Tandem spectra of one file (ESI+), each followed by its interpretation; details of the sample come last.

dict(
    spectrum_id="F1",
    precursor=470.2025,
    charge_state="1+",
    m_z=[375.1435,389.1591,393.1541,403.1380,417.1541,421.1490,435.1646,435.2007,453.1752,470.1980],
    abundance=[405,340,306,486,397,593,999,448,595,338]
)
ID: Likely formula C22H28O10 ([M+NH4]+, ion C22H32NO10+). Observed at 6.0 min.
Peak formulas, by exact mass: 375.1435 = C20H23O7+ (C2H9NO3 lost); 389.1591 = C21H25O7+ (CH7NO3 lost); 393.1541 = C20H25O8+ (C2H7NO2 lost); 403.1380 = C21H23O8+ (CH9NO2 lost); 417.1541 = C22H25O8+ (2 H2O + NH3 lost); 421.1490 = C21H25O9+ (CH7NO lost); 435.1646 = C22H27O9+ (H2O + NH3 lost); 453.1752 = C22H29O10+ (NH3 lost); 470.1980 = precursor

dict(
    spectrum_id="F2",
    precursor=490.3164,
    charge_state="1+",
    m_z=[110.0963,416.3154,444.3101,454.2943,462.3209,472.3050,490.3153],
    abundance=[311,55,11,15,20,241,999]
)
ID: The ion is C28H44NO6+. Observed at 6.1 min.
Structure candidates for C28H43NO6 [M+H]+, most likely first: Borrelidin, CC1CC(C)CC(C)C(O)C(C#N)=CC=CCC(C2CCCC2C(=O)O)OC(=O)CC(O)C(C)C1: 14%; not listed: 86%
Peak formulas, by exact mass: 110.0963 = C7H12N+; 416.3154 = C26H42NO3+ (C2H2O3 lost); 454.2943 = C28H40NO4+ (2 H2O lost); 462.3209 = C27H44NO5+ (CO lost); 472.3050 = C28H42NO5+ (H2O lost); 490.3153 = precursor

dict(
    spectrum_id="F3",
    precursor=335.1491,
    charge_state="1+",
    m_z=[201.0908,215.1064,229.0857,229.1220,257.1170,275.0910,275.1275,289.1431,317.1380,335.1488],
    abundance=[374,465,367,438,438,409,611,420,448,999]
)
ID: The ion is C18H23O6+. Observed at 6.0 min.
Peak formulas, by exact mass: 201.0908 = C13H13O2+; 215.1064 = C14H15O2+; 229.0857 = C14H13O3+; 229.1220 = C15H17O2+; 257.1170 = C16H17O3+ (C2H6O3 lost); 275.0910 = C15H15O5+ (C3H8O lost); 275.1275 = C16H19O4+ (C2H4O2 lost); 289.1431 = C17H21O4+ (CH2O2 lost); 317.1380 = C18H21O5+ (H2O lost); 335.1488 = precursor

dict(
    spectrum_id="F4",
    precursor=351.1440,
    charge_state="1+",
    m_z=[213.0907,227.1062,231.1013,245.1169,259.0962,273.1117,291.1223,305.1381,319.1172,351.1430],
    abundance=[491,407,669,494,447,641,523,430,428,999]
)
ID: The ion is C18H23O7+. Observed at 6.0 min.
Peak formulas, by exact mass: 213.0907 = C14H13O2+; 227.1062 = C15H15O2+; 231.1013 = C14H15O3+; 245.1169 = C15H17O3+; 259.0962 = C15H15O4+ (C3H8O3 lost); 273.1117 = C16H17O4+ (C2H6O3 lost); 291.1223 = C16H19O5+ (C2H4O2 lost); 305.1381 = C17H21O5+ (CH2O2 lost); 319.1172 = C17H19O6+ (CH4O lost); 351.1430 = precursor

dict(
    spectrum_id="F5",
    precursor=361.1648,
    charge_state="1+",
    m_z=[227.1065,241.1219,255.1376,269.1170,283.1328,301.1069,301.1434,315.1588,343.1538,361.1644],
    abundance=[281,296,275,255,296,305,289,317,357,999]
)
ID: The ion is C20H25O6+. Observed at 6.0 min.
Peak formulas, by exact mass: 227.1065 = C15H15O2+; 241.1219 = C16H17O2+; 255.1376 = C17H19O2+; 269.1170 = C17H17O3+ (C3H8O3 lost); 283.1328 = C18H19O3+ (C2H6O3 lost); 301.1069 = C17H17O5+ (C3H8O lost); 301.1434 = C18H21O4+ (C2H4O2 lost); 315.1588 = C19H23O4+ (CH2O2 lost); 343.1538 = C20H23O5+ (H2O lost); 361.1644 = precursor

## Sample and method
MS platform: Orbitrap Fusion Lumos
Study design: Interlaboratory comparison of LC-MS analysis of marine dissolved organic matter and algal (Synechococcus) extracts. Samples are algal extract (A), marine DOM matrix (M) and mixtures of the two at different ratios, run in replicates alongside blanks and a QC mix.
Run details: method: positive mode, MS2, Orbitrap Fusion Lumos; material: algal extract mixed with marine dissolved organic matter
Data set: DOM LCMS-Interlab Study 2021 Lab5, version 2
